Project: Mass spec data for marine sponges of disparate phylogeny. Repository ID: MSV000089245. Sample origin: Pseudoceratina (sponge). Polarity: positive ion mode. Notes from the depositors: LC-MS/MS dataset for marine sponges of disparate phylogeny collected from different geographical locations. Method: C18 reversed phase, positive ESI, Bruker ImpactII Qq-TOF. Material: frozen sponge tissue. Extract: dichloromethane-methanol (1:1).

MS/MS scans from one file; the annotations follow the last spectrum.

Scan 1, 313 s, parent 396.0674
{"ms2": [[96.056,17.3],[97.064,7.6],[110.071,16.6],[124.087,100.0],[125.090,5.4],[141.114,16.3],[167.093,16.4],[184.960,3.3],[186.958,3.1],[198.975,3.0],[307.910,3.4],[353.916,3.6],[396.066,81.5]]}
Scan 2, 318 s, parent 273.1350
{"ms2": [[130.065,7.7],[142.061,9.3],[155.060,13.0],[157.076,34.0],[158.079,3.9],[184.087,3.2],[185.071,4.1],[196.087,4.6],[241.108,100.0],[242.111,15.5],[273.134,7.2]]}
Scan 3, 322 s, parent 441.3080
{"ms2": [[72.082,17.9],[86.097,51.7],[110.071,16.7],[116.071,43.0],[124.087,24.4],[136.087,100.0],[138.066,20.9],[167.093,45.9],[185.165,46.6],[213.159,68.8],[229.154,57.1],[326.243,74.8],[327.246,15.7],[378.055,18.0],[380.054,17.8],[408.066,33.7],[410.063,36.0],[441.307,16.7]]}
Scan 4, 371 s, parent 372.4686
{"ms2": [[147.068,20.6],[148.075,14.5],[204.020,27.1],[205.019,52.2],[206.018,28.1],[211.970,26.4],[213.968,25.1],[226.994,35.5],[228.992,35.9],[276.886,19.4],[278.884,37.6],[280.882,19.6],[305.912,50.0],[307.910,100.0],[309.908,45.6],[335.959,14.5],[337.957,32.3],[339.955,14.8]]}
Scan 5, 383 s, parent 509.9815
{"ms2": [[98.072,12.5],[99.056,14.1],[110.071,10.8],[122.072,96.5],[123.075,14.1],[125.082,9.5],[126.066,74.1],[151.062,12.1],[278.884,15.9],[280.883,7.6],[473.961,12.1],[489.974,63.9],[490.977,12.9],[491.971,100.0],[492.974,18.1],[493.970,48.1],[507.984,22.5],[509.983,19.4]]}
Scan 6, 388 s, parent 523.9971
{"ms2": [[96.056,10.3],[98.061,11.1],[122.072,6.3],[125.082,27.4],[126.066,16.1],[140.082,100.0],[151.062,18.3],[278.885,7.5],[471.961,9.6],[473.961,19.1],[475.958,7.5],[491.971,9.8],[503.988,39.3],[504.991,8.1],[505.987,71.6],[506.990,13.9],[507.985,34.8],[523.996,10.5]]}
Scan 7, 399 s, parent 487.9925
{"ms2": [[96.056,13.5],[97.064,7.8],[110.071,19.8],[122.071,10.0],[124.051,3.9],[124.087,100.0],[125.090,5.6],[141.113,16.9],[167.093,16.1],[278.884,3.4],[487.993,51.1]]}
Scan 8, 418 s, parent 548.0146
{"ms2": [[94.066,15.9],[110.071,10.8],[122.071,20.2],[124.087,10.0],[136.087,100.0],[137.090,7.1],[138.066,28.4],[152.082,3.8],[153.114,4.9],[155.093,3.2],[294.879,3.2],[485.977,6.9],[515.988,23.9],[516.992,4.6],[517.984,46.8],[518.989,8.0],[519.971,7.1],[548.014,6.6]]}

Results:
1 (396.0674): C15H19BrN5O3+; most likely C15H18BrN5O3 as [M+H]+. No structure assigned.
Peaks:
m/z 96.056 C4H6N3+
m/z 110.071 C5H8N3+
m/z 124.087 C6H10N3+
m/z 141.114 C6H13N4+
m/z 167.093 C7H11N4O+
m/z 396.066 C15H19BrN5O3+ (precursor)
Ranked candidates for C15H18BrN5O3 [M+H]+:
N=c1[nH]cc(CCCNC(=O)C(Cc2ccc(O)c(Br)c2)=NO)[nH]1 (in silico) 0.22
something else 0.78
2 (273.1350): Ion formula probably C14H17N4O2+. Another ion of the same compound would help confirm this.
Peaks:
m/z 130.065 C9H8N+
m/z 142.061 C5H8N3O2+
m/z 155.060 C10H7N2+
m/z 157.076 C10H9N2+
m/z 185.071 C11H9N2O+ loss of C3H8N2O
m/z 196.087 C12H10N3+ loss of C2H7NO2
m/z 241.108 C13H13N4O+ loss of CH4O
m/z 273.134 C14H17N4O2+ (precursor)
3 (441.3080): C22H41N4O5+; most likely C22H40N4O5 as [M+H]+. No structure assigned.
Peaks:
m/z 72.082 C4H10N+
m/z 86.097 C5H12N+
m/z 110.071 C5H8N3+
m/z 116.071 C5H10NO2+
m/z 124.087 C6H10N3+
m/z 136.087 C7H10N3+
m/z 138.066 C6H8N3O+
m/z 167.093 C7H11N4O+
m/z 185.165 C10H21N2O+
m/z 213.159 C11H21N2O2+
m/z 229.154 C11H21N2O3+
m/z 326.243 C17H32N3O3+
m/z 441.307 C22H41N4O5+ (precursor)
4 (372.4686): No confident match or formula.
5 (509.9815): Formula only (level 4): ion C16H10BrFN7O7+; adduct uncertain.
Peaks:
m/z 489.974 C16H9BrN7O7+ loss of HF
m/z 491.971 C16H8BrFN7O6+ loss of H2O
m/z 509.983 C16H10BrFN7O7+ (precursor)
6 (523.9971): Formula only (level 4): ion C17H12BrFN7O7+; adduct uncertain.
Peaks:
m/z 98.061 C5H8NO+
m/z 475.958 C15H7BrN7O7+ loss of C2H5F
m/z 491.971 C16H8BrFN7O6+ loss of CH4O
m/z 503.988 C17H11BrN7O7+ loss of HF
m/z 505.987 C17H10BrFN7O6+ loss of H2O
m/z 523.996 C17H12BrFN7O7+ (precursor)
7 (487.9925): C16H20Br2N5O3+; most likely C16H19Br2N5O3 as [M+H]+. No structure assigned. Likely class: Phenol ethers.
Peaks:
m/z 96.056 C4H6N3+
m/z 110.071 C5H8N3+
m/z 122.071 C6H8N3+
m/z 124.087 C6H10N3+
m/z 141.113 C6H13N4+
m/z 167.093 C7H11N4O+
m/z 487.993 C16H20Br2N5O3+ (precursor)
Ranked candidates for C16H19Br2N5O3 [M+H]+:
COc1c(Br)cc(CC(=NO)C(=O)NCCCc2c[nH]c(N)n2)cc1Br (in silico) 0.17
something else 0.83
8 (548.0146): C18H24Br2N5O5+; most likely C18H23Br2N5O5 as [M+H]+. No structure assigned.
Peaks:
m/z 94.066 C6H8N+
m/z 110.071 C5H8N3+
m/z 122.071 C6H8N3+
m/z 124.087 C6H10N3+
m/z 136.087 C7H10N3+
m/z 138.066 C6H8N3O+
m/z 153.114 C7H13N4+
m/z 485.977 C16H18Br2N5O3+ loss of C2H6O2
m/z 515.988 C17H20Br2N5O4+ loss of CH4O
m/z 548.014 C18H24Br2N5O5+ (precursor)
